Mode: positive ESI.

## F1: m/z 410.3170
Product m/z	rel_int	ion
69.0704	695	C5H9+
81.0703	2512	C6H9+
93.0702	555	C7H9+
95.0858	1587	C7H11+
107.0856	974	C8H11+
109.1013	1722	C8H13+
121.1011	1406	C9H13+
123.1167	1035	C9H15+
135.1166	1425	C10H15+
137.1326	505	C10H17+
149.1323	919	C11H17+
150.0674	915
151.0751	10000	C9H11O2+
152.0829	1233	C9H12O2+•
164.0830	750
177.1634	718	C13H21+
189.0906	3982	C12H13O2+
191.1063	4114	C12H15O2+
203.1062	1820	C13H15O2+
204.1105	627
205.1220	835	C13H17O2+
206.1299	1517	C13H18O2+•
217.1222	620	C14H17O2+ loss of C14H25
218.1296	1139	C14H18O2+•
229.1217	652	C15H17O2+ loss of C13H25
231.1375	976	C15H19O2+ loss of C13H23
274.1923	567
410.3156	4324	C28H42O2+ (precursor)
Result: Precursor ion composition C28H42O2+; no structure assigned. Retention time: 8.3 min.

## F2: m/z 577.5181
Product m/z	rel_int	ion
55.0550	798	C4H7+
57.0706	3057	C4H9+
67.0549	1361	C5H7+
69.0705	1990	C5H9+
70.8946	424
71.0861	2705	C5H11+
81.0705	2498	C6H9+
83.0818	403
83.0859	2263	C6H11+
85.1018	1561	C6H13+
91.0933	345
95.0857	3594	C7H11+
97.1012	2318	C7H13+
109.1014	2162	C8H13+
111.1171	576	C8H15+
121.1011	1381	C9H13+
123.1168	1282	C9H15+
135.1163	1025	C10H15+
149.1314	485
169.8904	428
239.2369	788	C16H31O+
265.2522	988	C18H33O+
336.9275	553
336.9616	1042
336.9963	516
517.7388	526
554.9093	528
577.5183	10000	C37H69O4+ (precursor)
Result: Ion formula C37H69O4+; adduct and structure open. Likely class: Glycerolipids. Confidence 1.00. Retention time: 7.3 min.

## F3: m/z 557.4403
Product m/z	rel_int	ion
57.0342	1335	C3H5O+
57.0705	3708	C4H9+
67.0547	2096	C5H7+
69.0704	1959	C5H9+
71.0861	3818	C5H11+
81.0703	4463	C6H9+
83.0860	3682	C6H11+
85.1017	2864	C6H13+
95.0858	5674	C7H11+
97.1014	3823	C7H13+
109.1014	3684	C8H13+
111.1170	2256	C8H15+
121.1012	2275	C9H13+
123.1167	2620	C9H15+
135.1167	2734	C10H15+
139.1116	1510	C9H15O+
149.1324	1783	C11H17+
153.1265	1273
345.3513	1205	C25H45+
363.3618	2812	C25H47O+ loss of C7H14O6
373.3463	3484
391.3560	10000	C26H47O2+ loss of C6H14O5
427.3777	6826	C26H51O4+ loss of C6H10O3
465.3930	7012	C29H53O4+ loss of C3H8O3
483.4034	8867	C29H55O5+ loss of C3H6O2
509.3041	1976
539.4281	2083
557.4405	9370	C32H61O7+ (precursor)
Result: Tentative composition C32H61O7+. Confidence 0.56. Retention time: 7.6 min.

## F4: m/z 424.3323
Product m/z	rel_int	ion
69.0706	576	C5H9+
81.0704	1536	C6H9+
95.0857	977	C7H11+
107.0855	448	C8H11+
109.1012	878	C8H13+
121.1010	450	C9H13+
123.1165	408	C9H15+
135.1171	737	C10H15+
149.1319	500	C11H17+
164.0829	2871	C10H12O2+•
165.0907	10000	C10H13O2+
166.0944	986
203.1063	2734	C13H15O2+
203.1792	344
205.1223	2114	C13H17O2+
220.1456	984
232.1454	691
288.2074	360
424.3318	6396	C29H44O2+ (precursor)
Result: The ion is best explained as C29H44O2+. Retention time: 7.9 min.

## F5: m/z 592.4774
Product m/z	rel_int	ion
57.0706	789	C4H9+
69.0705	318
71.0861	619	C5H11+
81.0703	884	C6H9+
83.0860	504	C6H11+
85.1017	559	C6H13+
95.0858	740	C7H11+
97.1015	601	C7H13+
109.1015	669	C8H13+
111.1168	468	C8H15+
121.1012	331
123.1168	467	C9H15+
135.1166	422	C10H15+
163.1480	302
345.3517	327
363.3614	638
373.3464	729
391.3564	2588
427.3775	2925	C26H51O4+ loss of C6H15NO4
465.3931	10000	C29H53O4+ loss of C3H13NO4
483.4036	7114	C29H55O5+ loss of C3H11NO3
539.4289	859	C32H59O6+ loss of 2 H2O + NH3
551.3945	813
557.4408	7407	C32H61O7+ loss of H2O + NH3
Result: Ion C32H66NO8+, likely [M+NH4]+ of C32H62O8; structure open. Likely class: Glycerolipids. Confidence 0.92. Retention time: 8.1 min.
Candidates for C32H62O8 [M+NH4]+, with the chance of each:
- 51% bis[(2S)-2,3-dihydroxypropyl] hexacosanedioate, O=C(CCCCCCCCCCCCCCCCCCCCCCCCC(=O)OCC(O)CO)OCC(O)CO
- 3% O=C(CCCCCCCCCCCCCCCCCCCCCCCCC(=O)OC(CO)CO)OC(CO)CO (in silico)
- 46% not listed

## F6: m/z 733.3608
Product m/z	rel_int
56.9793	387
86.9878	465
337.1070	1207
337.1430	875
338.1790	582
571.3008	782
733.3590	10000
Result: Not annotated. Retention time: 6.1 min.

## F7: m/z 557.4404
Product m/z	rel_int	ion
57.0342	1639	C3H5O+
57.0706	3694	C4H9+
67.0548	1996	C5H7+
69.0705	2673	C5H9+
71.0861	3979	C5H11+
81.0703	4697	C6H9+
83.0859	3972	C6H11+
85.1016	2874	C6H13+
95.0858	5884	C7H11+
97.1014	4902	C7H13+
109.1013	4189	C8H13+
111.1169	2125	C8H15+
121.1011	2649	C9H13+
123.1168	2971	C9H15+
125.0961	1383	C8H13O+
135.1167	2405	C10H15+
149.1321	1923	C11H17+
153.1270	1646	C10H17O+
163.1479	1614	C12H19+
345.3506	1783	C25H45+
363.3611	2886	C25H47O+ loss of C7H14O6
373.3452	3250
391.3562	10000	C26H47O2+ loss of C6H14O5
427.3776	7212	C26H51O4+ loss of C6H10O3
465.3930	7290	C29H53O4+ loss of C3H8O3
483.4036	9219	C29H55O5+ loss of C3H6O2
539.4296	2025	C32H59O6+ loss of H2O
557.4402	9697	C32H61O7+ (precursor)
Result: Tentative composition C32H61O7+. Confidence 0.56. Retention time: 8.0 min.

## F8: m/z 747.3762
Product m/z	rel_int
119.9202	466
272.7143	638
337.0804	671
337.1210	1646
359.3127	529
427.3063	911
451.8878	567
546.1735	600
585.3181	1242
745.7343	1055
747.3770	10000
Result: Unassigned. Retention time: 6.7 min.

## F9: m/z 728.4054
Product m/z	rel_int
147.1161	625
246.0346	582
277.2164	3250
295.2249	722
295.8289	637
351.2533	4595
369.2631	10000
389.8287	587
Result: Unassigned. Retention time: 6.2 min.

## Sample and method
Organism: Notocactus
MS platform: Orbitrap Fusion
Setting: botanical garden, adult live plants
Material: stem
Project: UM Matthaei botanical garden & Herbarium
